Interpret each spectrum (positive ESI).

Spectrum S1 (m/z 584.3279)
166.0861 → 100 <C9H12NO2+>
301.1390 → 37 <C13H21N2O6+>
201.1230 → 24 <C9H17N2O3+>
283.1285 → 24 <C13H19N2O5+>
401.2390 → 6 <C18H33N4O6+>
167.0894 → 6
219.1337 → 4
183.1126 → 3
302.1425 → 3
501.2549 → 3
165.1022 → 3
284.1320 → 2
138.0912 → 2
-> Ion formula C27H46N5O9+; adduct and structure open. Retention time: 3.6 min.

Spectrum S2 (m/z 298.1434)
239.1064 → 100 <C16H15O2+ loss of C2H5NO>
253.1220 → 42 <C17H17O2+ loss of CH3NO>
211.1115 → 23 <C15H15O+ loss of C3H5NO2>
298.1433 → 21 <precursor>
281.1170 → 20 <C18H17O3+ loss of NH3>
211.0752 → 17 <C14H11O2+ loss of C4H9NO>
240.1097 → 9
225.1272 → 6 <C16H17O+ loss of C2H3NO2>
183.0804 → 5 <C13H11O+>
225.0909 → 5 <C15H13O2+ loss of C3H7NO>
254.1254 → 3
210.0674 → 3
235.1116 → 3
239.0717 → 3
256.0964 → 2
-> Ion formula C18H20NO3+; adduct and structure open. Retention time: 3.5 min.

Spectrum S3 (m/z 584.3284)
166.0862 → 100 <C9H12NO2+>
301.1392 → 54 <C13H21N2O6+>
201.1232 → 33 <C9H17N2O3+>
283.1286 → 33 <C13H19N2O5+>
401.2392 → 9 <C18H33N4O6+>
501.2553 → 6 <C22H37N4O9+ loss of C5H9N>
167.0895 → 5
219.1338 → 5 <C9H19N2O4+>
302.1426 → 5
183.1127 → 4 <C9H15N2O2+>
165.1022 → 3
483.2448 → 3
284.1323 → 2
184.0967 → 2
138.0912 → 2
-> Ion formula C27H46N5O9+; adduct and structure open. Retention time: 3.5 min.

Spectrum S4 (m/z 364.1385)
329.1018 → 100 <C18H17O6+ loss of H2O + NH3>
285.0756 → 73 <C16H13O5+ loss of C2H9NO2>
245.0807 → 49 <C14H13O4+>
287.0912 → 31 <C16H15O5+ loss of C2H7NO2>
243.0651 → 23 <C14H11O4+>
347.1125 → 19 <C18H19O7+ loss of NH3>
201.0545 → 12 <C12H9O3+>
267.0652 → 11 <C16H11O4+ loss of C2H11NO3>
330.1050 → 11
311.0912 → 10 <C18H15O5+ loss of 2 H2O + NH3>
286.0789 → 7
269.0806 → 6 <C16H13O4+ loss of C2H9NO3>
345.1329 → 5
219.1016 → 4 <C13H15O3+>
267.1014 → 4
288.0945 → 3
175.0753 → 3
301.1073 → 3
261.1121 → 3
241.0859 → 3
323.0893 → 3
246.0837 → 3
201.0909 → 3
231.0655 → 2
231.1014 → 2
243.1012 → 2
346.1366 → 2
-> Likely formula C18H18O7 ([M+NH4]+, ion C18H22NO7+). Retention time: 3.6 min.
Structure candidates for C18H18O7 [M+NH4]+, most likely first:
  CC(O)CC1(O)CC(=O)c2c(Cc3cc(=O)cc(O)o3)cccc2O1 (in silico) (0.12)
  something else (0.88)

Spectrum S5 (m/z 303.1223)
245.0807 → 100 <C14H13O4+ loss of C3H6O>
201.0544 → 14 <C12H9O3+>
303.1222 → 12 <precursor>
246.0840 → 8
173.0596 → 5 <C11H9O2+>
261.1119 → 3
217.0858 → 2
243.1015 → 2
-> Likely formula C17H18O5 ([M+H]+, ion C17H19O5+). Retention time: 3.5 min.

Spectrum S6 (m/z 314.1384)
255.1014 → 100 <C16H15O3+ loss of C2H5NO>
269.1170 → 54 <C17H17O3+ loss of CH3NO>
297.1119 → 30 <C18H17O4+ loss of NH3>
314.1381 → 11 <precursor>
229.0858 → 10 <C14H13O3+ loss of C4H7NO>
227.0701 → 10 <C14H11O3+ loss of C4H9NO>
271.0962 → 9 <C16H15O4+ loss of C2H5N>
256.1047 → 9
227.1066 → 7 <C15H15O2+ loss of C3H5NO2>
251.1065 → 5 <C17H15O2+ loss of CH5NO2>
237.0908 → 4 <C16H13O2+ loss of C2H7NO2>
270.1205 → 4
230.0893 → 3
279.1010 → 3
243.0648 → 3
241.0856 → 2
213.0543 → 2
255.0659 → 2
298.1152 → 2
-> Ion formula C18H20NO4+; adduct and structure open. Retention time: 3.6 min.

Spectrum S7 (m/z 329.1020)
245.0805 → 100 <C14H13O4+ loss of C4H4O2>
329.1015 → 25 <precursor>
201.0543 → 17 <C12H9O3+>
287.0909 → 16 <C16H15O5+ loss of C2H2O>
285.0753 → 12 <C16H13O5+ loss of C2H4O>
246.0837 → 9
267.0648 → 7 <C16H11O4+ loss of C2H6O2>
243.0649 → 6 <C14H11O4+ loss of C4H6O2>
311.0908 → 6 <C18H15O5+ loss of H2O>
271.0596 → 6 <C15H11O5+ loss of C3H6O>
173.0595 → 2
-> Ion formula C18H17O6+; adduct and structure open. Retention time: 3.6 min.

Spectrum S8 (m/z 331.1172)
313.1067 → 100 <C18H17O5+ loss of H2O>
295.0962 → 58 <C18H15O4+ loss of 2 H2O>
331.1172 → 54 <precursor>
245.0806 → 43 <C14H13O4+ loss of C4H6O2>
314.1100 → 11
227.0700 → 11 <C14H11O3+>
285.1118 → 10 <C17H17O4+ loss of CH2O2>
217.0858 → 9 <C13H13O3+>
296.0995 → 7
267.1013 → 6 <C17H15O3+ loss of CH2O2 + H2O>
287.1274 → 5 <C17H19O4+ loss of CO2>
246.0839 → 4
-> Ion formula C18H19O6+; adduct and structure open. Retention time: 3.4 min.

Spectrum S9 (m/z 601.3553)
201.1231 → 100 <C9H17N2O3+>
401.2392 → 83 <C18H33N4O6+>
601.3552 → 36 <precursor>
283.1285 → 16 <C13H19N2O5+>
166.0861 → 15 <C9H12NO2+>
183.1127 → 14 <C9H15N2O2+>
301.1393 → 10
402.2425 → 9
165.1022 → 8 <C9H13N2O+>
154.0862 → 6 <C8H12NO2+>
100.0392 → 6 <C4H6NO2+>
202.1264 → 4
102.0912 → 4 <C5H12NO+>
219.1338 → 4 <C9H19N2O4+>
184.0966 → 3
383.2284 → 3
138.0912 → 3 <C8H12NO+>
319.2339 → 3 <C14H31N4O4+>
483.2451 → 2 <C22H35N4O8+>
-> [M+H]+, C27H48N6O9, O=C1CCC(=O)N(O)CCCCCNC(=O)CCC(=O)N(O)CCCCCNC(=O)CCC(=O)N(O)CCCCCN1, deferrioxamine E [level 2]. Compound class: Phenylpropanoids and polyketides / Macrolactams. Retention time: 3.4 min.

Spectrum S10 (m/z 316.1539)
239.1064 → 100 <C16H15O2+ loss of C2H7NO2>
253.1220 → 38 <C17H17O2+ loss of CH5NO2>
281.1169 → 37 <C18H17O3+ loss of H2O + NH3>
298.1432 → 31 <C18H20NO3+ loss of H2O>
299.1277 → 14 <C18H19O4+ loss of NH3>
227.0700 → 12 <C14H11O3+ loss of C4H11NO>
211.0752 → 11 <C14H11O2+>
240.1103 → 9
211.1115 → 9 <C15H15O+>
270.1207 → 8
269.1169 → 8 <C17H17O3+ loss of CH5NO>
297.1116 → 6
257.1170 → 5 <C16H17O3+ loss of C2H5NO>
298.1177 → 5
299.1471 → 5
271.0598 → 5
282.1222 → 4
243.0650 → 4 <C14H11O4+ loss of C4H11N>
231.0651 → 4 <C13H11O4+ loss of C5H11N>
254.1257 → 4
199.0754 → 4
185.0959 → 4
229.1222 → 3
185.0594 → 3
187.0755 → 3
210.0674 → 3
225.1273 → 3
239.0716 → 3
227.1063 → 3
201.1229 → 3
183.0802 → 2
199.1114 → 2
263.1059 → 2
255.1009 → 2
225.0908 → 2
235.1112 → 2
-> Ion formula C18H22NO4+; adduct and structure open. Retention time: 3.4 min.

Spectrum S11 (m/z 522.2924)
254.1497 → 100 <C12H20N3O3+>
180.1018 → 80 <C10H14NO2+>
325.1868 → 43 <C15H25N4O4+>
272.1602 → 38 <C12H22N3O4+>
297.1919 → 32 <C14H25N4O3+>
143.1178 → 27 <C7H15N2O+>
171.1127 → 26 <C8H15N2O2+>
251.1388 → 26 <C13H19N2O3+>
173.0920 → 13 <C7H13N2O3+>
155.0814 → 11 <C7H11N2O2+>
120.0807 → 10 <C8H10N+>
145.0971 → 9 <C6H13N2O2+>
227.1390 → 7 <C11H19N2O3+>
255.1536 → 7
280.1653 → 7 <C14H22N3O3+>
249.1595 → 6 <C14H21N2O2+>
197.1283 → 5 <C10H17N2O2+>
326.1903 → 5
181.1050 → 5
277.1546 → 5 <C15H21N2O3+>
367.0812 → 5
274.0707 → 5 <C14H12NO5+>
343.1974 → 5 <C15H27N4O5+>
226.1549 → 5 <C11H20N3O2+>
325.1064 → 4
127.0865 → 4
228.1338 → 4
326.1103 → 3
245.0807 → 3
152.0564 → 3
245.1860 → 3
352.1869 → 3
298.1953 → 3
334.1760 → 3
273.1636 → 3
230.1135 → 3
-> Likely formula C25H39N5O7 ([M+H]+, ion C25H40N5O7+). Likely class: Polypeptides. Retention time: 3.6 min.

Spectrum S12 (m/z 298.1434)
239.1064 → 100 <C16H15O2+ loss of C2H5NO>
253.1221 → 42 <C17H17O2+ loss of CH3NO>
298.1435 → 24 <precursor>
211.1116 → 21 <C15H15O+ loss of C3H5NO2>
281.1170 → 21 <C18H17O3+ loss of NH3>
211.0752 → 16 <C14H11O2+ loss of C4H9NO>
240.1098 → 8
225.1272 → 6 <C16H17O+ loss of C2H3NO2>
183.0804 → 5 <C13H11O+>
225.0909 → 4 <C15H13O2+ loss of C3H7NO>
254.1253 → 4
239.0714 → 3
235.1116 → 3
210.0673 → 3
256.0966 → 2
282.1204 → 2
-> Ion formula C18H20NO3+; adduct and structure open. Retention time: 3.4 min.

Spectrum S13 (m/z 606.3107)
606.3109 → 100 <precursor>
505.2270 → 10
405.2104 → 5
506.2305 → 2
229.0858 → 1 <C14H13O3+>
574.2845 → 1 <C26H41N5NaO8+ loss of CH4O>
245.0806 → 1
277.1547 → 1 <C15H21N2O3+>
324.1888 → 1
-> Ion formula C27H45N5NaO9+; adduct and structure open. Another ion of the same compound would help confirm this. Retention time: 3.4 min.

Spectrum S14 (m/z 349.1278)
331.1173 → 100 <C18H19O6+ loss of H2O>
313.1068 → 64 <C18H17O5+ loss of 2 H2O>
227.0701 → 31 <C14H11O3+>
245.0807 → 23 <C14H13O4+>
295.0963 → 20 <C18H15O4+ loss of 3 H2O>
199.0751 → 14 <C13H11O2+>
332.1207 → 12
314.1100 → 7
349.1279 → 4 <precursor>
287.1276 → 3
228.1017 → 3
246.0839 → 3
185.0595 → 3
228.0735 → 3
217.0858 → 2
296.0999 → 2
285.1118 → 2
-> Likely formula C18H20O7 ([M+H]+, ion C18H21O7+). Retention time: 3.5 min.
Structure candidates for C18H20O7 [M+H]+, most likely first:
  15-O-desmethyl-(5Z)-7-oxozeaenol, CC1CC=CC(=O)C(O)C(O)CC=Cc2cc(O)cc(O)c2C(=O)O1 (0.19)
  something else (0.81)

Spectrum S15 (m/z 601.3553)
201.1232 → 100 <C9H17N2O3+>
401.2393 → 70 <C18H33N4O6+>
215.1026 → 37
201.0868 → 29
601.3554 → 26 <precursor>
283.1286 → 16 <C13H19N2O5+>
183.1127 → 12 <C9H15N2O2+>
166.0863 → 11 <C9H12NO2+>
165.1022 → 7 <C9H13N2O+>
402.2426 → 7
100.0393 → 7 <C4H6NO2+>
154.0861 → 7 <C8H12NO2+>
301.1392 → 6
202.1268 → 5
316.1655 → 5
387.2237 → 4
219.1339 → 3 <C9H19N2O4+>
102.0913 → 3 <C5H12NO+>
399.1144 → 3
138.0913 → 3 <C8H12NO+>
112.0393 → 2 <C5H6NO2+>
216.1062 → 2
319.2339 → 2 <C14H31N4O4+>
383.2285 → 2
-> Tentative: deferrioxamine E (C27H48N6O9, [M+H]+), O=C1CCC(=O)N(O)CCCCCNC(=O)CCC(=O)N(O)CCCCCNC(=O)CCC(=O)N(O)CCCCCN1, or a close isomer. Compound class: Macrolactams. Retention time: 3.5 min.

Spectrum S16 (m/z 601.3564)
201.1232 → 100 <C9H17N2O3+>
401.2394 → 83 <C18H33N4O6+>
601.3556 → 35 <precursor>
243.1703 → 30
215.1027 → 18
283.1288 → 17
166.0863 → 16 <C9H12NO2+>
183.1129 → 14 <C9H15N2O2+>
402.2426 → 9
301.1393 → 9
165.1023 → 8 <C9H13N2O+>
154.0862 → 7 <C8H12NO2+>
187.1077 → 6
100.0393 → 6 <C4H6NO2+>
227.1752 → 6
228.0979 → 5
202.1266 → 5
210.0873 → 4
102.0913 → 4 <C5H12NO+>
219.1342 → 4
483.2448 → 3 <C22H35N4O8+>
244.1739 → 3
162.0762 → 3
229.0860 → 2
138.0913 → 2 <C8H12NO+>
340.2598 → 2
319.2337 → 2 <C14H31N4O4+>
261.1444 → 2
-> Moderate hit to deferrioxamine E, O=C1CCC(=O)N(O)CCCCCNC(=O)CCC(=O)N(O)CCCCCNC(=O)CCC(=O)N(O)CCCCCN1; C27H48N6O9 as [M+H]+. The formula is firmer than the structure. Belongs to Phenylpropanoids and polyketides > Macrolactams. Retention time: 3.6 min.

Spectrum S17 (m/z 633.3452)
215.1026 → 100 <C9H15N2O4+>
201.1231 → 21 <C9H17N2O3+>
219.1338 → 15 <C9H19N2O4+>
419.2494 → 11 <C18H35N4O7+>
301.1393 → 6
298.1438 → 5 <C18H20NO3+>
216.1068 → 5
229.0858 → 4 <C14H13O3+>
100.0392 → 3
415.2185 → 2
245.0807 → 2
-> Likely formula C27H48N6O11 ([M+H]+, ion C27H49N6O11+). Likely class: Fatty Acyls. Retention time: 3.6 min.
Structure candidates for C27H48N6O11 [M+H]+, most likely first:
  O=C(O)CCC(=O)NCCCCCN(O)C(=O)CCC(=O)NCCCCCN(O)C(=O)CCC(=O)NCCCCC[N+](=O)[O-] (in silico) (0.14)
  CC(=O)N(O)CCCNC(=O)CCC(=O)N(O)CCCCCNC(=O)CCC(=O)N(O)CCCCCNC(=O)CCC(=O)O (in silico) (0.03)
  something else (0.83)

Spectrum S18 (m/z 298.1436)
239.1066 → 100 <C16H15O2+ loss of C2H5NO>
253.1222 → 41 <C17H17O2+ loss of CH3NO>
281.1170 → 20 <C18H17O3+ loss of NH3>
211.1116 → 20 <C15H15O+ loss of C3H5NO2>
298.1426 → 19 <precursor>
211.0753 → 17 <C14H11O2+ loss of C4H9NO>
240.1099 → 8
183.0804 → 6 <C13H11O+>
225.1273 → 5 <C16H17O+ loss of C2H3NO2>
225.0912 → 5 <C15H13O2+ loss of C3H7NO>
254.1255 → 4
210.0674 → 3
256.0964 → 3
239.0718 → 3
229.0860 → 2
235.1117 → 2
182.0725 → 2
224.0830 → 2
-> Ion formula C18H20NO3+; adduct and structure open. Retention time: 3.6 min.

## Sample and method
Organism or sample type: Streptomyces sp.
Instrument: Q Exactive
Method: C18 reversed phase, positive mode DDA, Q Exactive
Material: culture extract
Time: 14 days
Medium: ISP-2 agar
Extract: methanol
Study: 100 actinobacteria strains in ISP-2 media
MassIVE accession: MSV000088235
